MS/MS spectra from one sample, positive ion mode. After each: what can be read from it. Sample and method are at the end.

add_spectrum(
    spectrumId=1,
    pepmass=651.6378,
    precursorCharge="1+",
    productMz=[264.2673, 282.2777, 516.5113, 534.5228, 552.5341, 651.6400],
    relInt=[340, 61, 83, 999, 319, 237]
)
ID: [M+NH4]+ of Cer 41:2;O2, C41H79NO3. Estimated probability 0.91. tR 433 s.

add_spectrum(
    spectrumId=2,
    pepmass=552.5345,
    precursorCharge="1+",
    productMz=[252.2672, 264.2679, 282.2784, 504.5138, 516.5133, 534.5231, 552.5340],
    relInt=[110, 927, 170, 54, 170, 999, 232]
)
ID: Assigned ions: 534.5231 C35H68NO2+, 282.2784 C18H36NO+, 264.2679 C18H34N+. Lipid: Cer 18:1;O2/17:0 (C35H69NO3, [M+H]+). tR 427 s.

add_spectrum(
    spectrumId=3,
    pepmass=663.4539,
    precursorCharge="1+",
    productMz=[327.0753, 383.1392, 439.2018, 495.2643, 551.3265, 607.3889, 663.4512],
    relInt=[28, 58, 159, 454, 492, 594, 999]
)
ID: Fragments: 607.3889 C38H56O4P+, 551.3265 C34H48O4P+. C42H63O4P, seen as [M+H]+. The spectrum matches Tris(2,4-di-tert-butylphenyl)phosphate, CC(C)(C)c1ccc(OP(=O)(Oc2ccc(C(C)(C)C)cc2C(C)(C)C)Oc2ccc(C(C)(C)C)cc2C(C)(C)C)c(C(C)(C)C)c1 (MSI level 2). Compound class: Organic acids and derivatives > Organic phosphoric acids and derivatives. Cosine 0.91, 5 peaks. tR 461 s.

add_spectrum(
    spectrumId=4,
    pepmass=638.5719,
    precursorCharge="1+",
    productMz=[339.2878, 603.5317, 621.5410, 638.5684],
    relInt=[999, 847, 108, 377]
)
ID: DG 18:1_18:1, C39H72O5, [M+NH4]+; diacylglycerol by its class-specific fragments. tR 485 s.

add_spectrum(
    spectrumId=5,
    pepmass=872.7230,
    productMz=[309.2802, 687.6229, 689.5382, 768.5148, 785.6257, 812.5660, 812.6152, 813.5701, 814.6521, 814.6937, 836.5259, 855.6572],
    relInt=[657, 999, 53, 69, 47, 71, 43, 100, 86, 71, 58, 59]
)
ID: No confident match or formula. tR 462 s.

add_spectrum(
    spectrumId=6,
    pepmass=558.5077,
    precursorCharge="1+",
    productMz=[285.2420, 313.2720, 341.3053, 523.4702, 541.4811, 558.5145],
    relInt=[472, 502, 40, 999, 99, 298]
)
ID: [M+NH4]+ of DG 14:0_16:0, C33H64O5 (rule-based lipid annotation). tR 443 s.

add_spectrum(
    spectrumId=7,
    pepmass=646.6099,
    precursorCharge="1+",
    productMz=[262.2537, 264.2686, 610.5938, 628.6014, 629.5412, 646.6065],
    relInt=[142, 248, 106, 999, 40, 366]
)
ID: Fragments: 628.6014 C42H78NO2+, 610.5938 C42H76NO+, 264.2686 C18H34N+, 262.2537 C18H32N+. C42H80NO3+; most likely C42H79NO3 as [M+H]+. No structure assigned. Estimated probability 0.99. tR 492 s.

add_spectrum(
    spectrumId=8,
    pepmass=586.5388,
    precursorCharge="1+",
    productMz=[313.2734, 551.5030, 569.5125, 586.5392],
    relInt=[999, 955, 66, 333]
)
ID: diacylglycerol; DG 16:0_16:0; C35H68O5; [M+NH4]+. tR 474 s.

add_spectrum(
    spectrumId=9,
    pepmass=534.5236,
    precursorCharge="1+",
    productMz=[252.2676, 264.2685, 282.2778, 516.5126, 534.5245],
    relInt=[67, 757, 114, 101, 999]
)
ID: Composition C35H68NO2+; not identified further. Class: Sphingolipids. Estimated probability 1.00. tR 427 s.

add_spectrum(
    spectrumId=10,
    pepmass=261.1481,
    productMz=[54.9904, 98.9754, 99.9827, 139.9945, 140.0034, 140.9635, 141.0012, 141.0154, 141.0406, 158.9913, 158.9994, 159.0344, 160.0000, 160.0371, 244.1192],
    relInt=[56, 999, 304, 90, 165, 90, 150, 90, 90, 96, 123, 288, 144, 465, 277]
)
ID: No annotation. tR 465 s.

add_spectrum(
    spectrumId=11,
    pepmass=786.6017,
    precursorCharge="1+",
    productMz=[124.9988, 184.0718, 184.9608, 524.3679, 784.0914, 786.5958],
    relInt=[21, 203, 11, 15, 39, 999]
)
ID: Fragments: 524.3679 C26H55NO7P+, 184.0718 C5H15NO4P+, 124.9988 C2H6O4P+. [M+H]+ of PC 36:2, C44H84NO8P (rule-based lipid annotation). tR 409 s.

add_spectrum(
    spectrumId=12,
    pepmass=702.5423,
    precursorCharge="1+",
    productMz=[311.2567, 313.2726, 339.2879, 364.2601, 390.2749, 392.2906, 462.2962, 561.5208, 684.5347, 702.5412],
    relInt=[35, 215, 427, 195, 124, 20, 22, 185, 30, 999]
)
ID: Fragment formulas: 561.5208 C37H69O3+, 364.2601 C18H39NO4P+, 339.2879 C21H39O3+, 313.2726 C19H37O3+. C39H77NO7P+; most likely C39H76NO7P as [M+H]+. No structure assigned. Class: Glycerophospholipids. Estimated probability 1.00. tR 427 s.

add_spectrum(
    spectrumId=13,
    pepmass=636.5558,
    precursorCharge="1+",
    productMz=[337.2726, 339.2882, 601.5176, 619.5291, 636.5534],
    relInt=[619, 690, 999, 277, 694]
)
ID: DG 18:1_18:2, C39H70O5, [M+NH4]+; diacylglycerol by its class-specific fragments. Double-bond positions are not determined. tR 460 s.

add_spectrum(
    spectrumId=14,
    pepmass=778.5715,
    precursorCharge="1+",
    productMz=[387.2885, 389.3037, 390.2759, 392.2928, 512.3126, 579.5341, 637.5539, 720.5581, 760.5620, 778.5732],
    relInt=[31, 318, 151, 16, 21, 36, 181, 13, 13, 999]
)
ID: C45H81NO7P+; most likely C45H80NO7P as [M+H]+. No structure assigned. Class: Glycerophospholipids. Estimated probability 0.99. tR 433 s.

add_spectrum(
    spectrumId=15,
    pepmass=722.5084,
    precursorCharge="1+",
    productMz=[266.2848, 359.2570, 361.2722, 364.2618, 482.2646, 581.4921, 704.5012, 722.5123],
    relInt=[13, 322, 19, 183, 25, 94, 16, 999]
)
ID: C41H73NO7P+; most likely C41H72NO7P as [M+H]+. No structure assigned. Class: Glycerophospholipids. Estimated probability 1.00. tR 380 s.

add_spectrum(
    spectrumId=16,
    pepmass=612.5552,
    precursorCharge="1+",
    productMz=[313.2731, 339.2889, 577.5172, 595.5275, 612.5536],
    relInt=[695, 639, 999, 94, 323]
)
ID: Peaks explained: 577.5172 C37H69O4+, 339.2889 C21H39O3+, 313.2731 C19H37O3+. Fragments are those of a diacylglycerol. Mass fits DG 16:0_18:1, C37H70O5, as [M+NH4]+. tR 479 s.

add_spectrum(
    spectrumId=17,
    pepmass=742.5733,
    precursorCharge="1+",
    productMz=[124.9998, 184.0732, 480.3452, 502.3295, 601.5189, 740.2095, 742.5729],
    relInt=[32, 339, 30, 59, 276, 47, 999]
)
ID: Peaks explained: 601.5189 C39H69O4+, 184.0732 C5H15NO4P+. Level 3: PC O-34:3 | C42H80NO7P | [M+H]+. Only the total of carbons and double bonds is known. tR 389 s.

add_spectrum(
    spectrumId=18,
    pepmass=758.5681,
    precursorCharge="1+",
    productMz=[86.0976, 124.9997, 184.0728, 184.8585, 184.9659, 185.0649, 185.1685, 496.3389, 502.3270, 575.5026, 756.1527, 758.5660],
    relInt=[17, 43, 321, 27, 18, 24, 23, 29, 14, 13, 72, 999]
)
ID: Peaks explained: 496.3389 C24H51NO7P+, 184.0728 C5H15NO4P+, 124.9997 C2H6O4P+. Fragments are those of a phosphatidylcholine. Mass fits PC 34:2, C42H80NO8P, as [M+H]+. tR 370 s.

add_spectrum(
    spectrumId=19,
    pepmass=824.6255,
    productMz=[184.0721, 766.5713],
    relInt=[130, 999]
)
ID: Unknown. tR 391 s.

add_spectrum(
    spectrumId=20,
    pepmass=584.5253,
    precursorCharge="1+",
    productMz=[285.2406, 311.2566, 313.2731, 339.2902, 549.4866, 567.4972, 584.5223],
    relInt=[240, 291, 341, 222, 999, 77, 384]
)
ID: Lipid: DG 32:1 (C35H66O5, [M+NH4]+). tR 450 s.

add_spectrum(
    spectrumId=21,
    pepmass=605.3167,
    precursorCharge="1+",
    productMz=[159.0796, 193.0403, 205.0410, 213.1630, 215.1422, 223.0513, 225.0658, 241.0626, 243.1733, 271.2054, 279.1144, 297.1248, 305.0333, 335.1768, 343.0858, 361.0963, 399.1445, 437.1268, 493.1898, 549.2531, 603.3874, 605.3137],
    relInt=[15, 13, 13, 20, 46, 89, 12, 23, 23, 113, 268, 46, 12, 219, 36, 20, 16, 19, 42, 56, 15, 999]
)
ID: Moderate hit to Bis (2,4-di-tert-butylphenyl) pentaerythritol diphosphite, CC(C)(C)c1ccc(OP2OCC3(CO2)COP(Oc2ccc(C(C)(C)C)cc2C(C)(C)C)OC3)c(C(C)(C)C)c1; C33H50O6P2 as [M+H]+. The formula is firmer than the structure. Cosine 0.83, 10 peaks. tR 441 s.

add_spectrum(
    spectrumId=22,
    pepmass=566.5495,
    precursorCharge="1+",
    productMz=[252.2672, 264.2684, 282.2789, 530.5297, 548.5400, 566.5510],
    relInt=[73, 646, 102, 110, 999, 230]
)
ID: Cer 18:1;O2/18:0, C36H71NO3, [M+H]+; ceramide by its class-specific fragments. tR 448 s.

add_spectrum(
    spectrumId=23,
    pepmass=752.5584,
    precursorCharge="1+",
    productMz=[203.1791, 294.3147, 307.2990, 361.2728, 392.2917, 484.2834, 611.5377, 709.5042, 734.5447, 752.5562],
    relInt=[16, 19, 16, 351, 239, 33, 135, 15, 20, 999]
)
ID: [M+H]+ of PE O-38:5, C43H78NO7P. Estimated probability 0.99. tR 439 s.

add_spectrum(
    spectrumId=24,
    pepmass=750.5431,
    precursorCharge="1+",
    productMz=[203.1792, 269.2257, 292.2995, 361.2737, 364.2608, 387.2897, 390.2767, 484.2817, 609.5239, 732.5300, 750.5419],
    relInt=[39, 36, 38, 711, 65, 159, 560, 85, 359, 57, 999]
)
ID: C43H77NO7P+; most likely C43H76NO7P as [M+H]+. No structure assigned. Estimated probability 0.99. tR 405 s.

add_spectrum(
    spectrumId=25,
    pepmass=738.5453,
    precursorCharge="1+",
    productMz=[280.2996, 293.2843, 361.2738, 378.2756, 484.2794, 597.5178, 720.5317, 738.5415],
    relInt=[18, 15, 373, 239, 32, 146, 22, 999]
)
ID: Main product ions: 720.5317 C42H75NO6P+, 484.2794 C25H43NO6P+, 378.2756 C19H41NO4P+, 361.2738 C23H37O3+, 293.2843 C20H37O+, 280.2996 C19H38N+. C42H77NO7P+; most likely C42H76NO7P as [M+H]+. No structure assigned. Estimated probability 0.99. tR 412 s.

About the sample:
Organism or sample type: Homo sapiens
Sample: material: plasma
Data set: Metabolomics Workbench ST000708 - GNPS - Metabolic effects of weight reduction of very low energy diet vs dietary counseling
Keywords: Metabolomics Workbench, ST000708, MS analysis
